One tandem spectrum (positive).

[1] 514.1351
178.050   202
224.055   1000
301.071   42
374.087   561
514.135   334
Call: Precursor ion composition C25H24NO11+; no structure assigned.
Peak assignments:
- 514.135 C25H24NO11+ precursor
- 374.087 C18H16NO8+ (loss of C7H8O3)
- 301.071 C16H13O6+
- 224.055 C10H10NO5+
- 178.050 C9H8NO3+

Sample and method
Mass spectrometer: Q Exactive
Preparation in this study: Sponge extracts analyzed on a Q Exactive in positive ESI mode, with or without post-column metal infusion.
Method: positive mode, no metal infusion
Material: sponge extract
Study: 06102022 QE pos-mode
Tags: sponge, metal, halogen
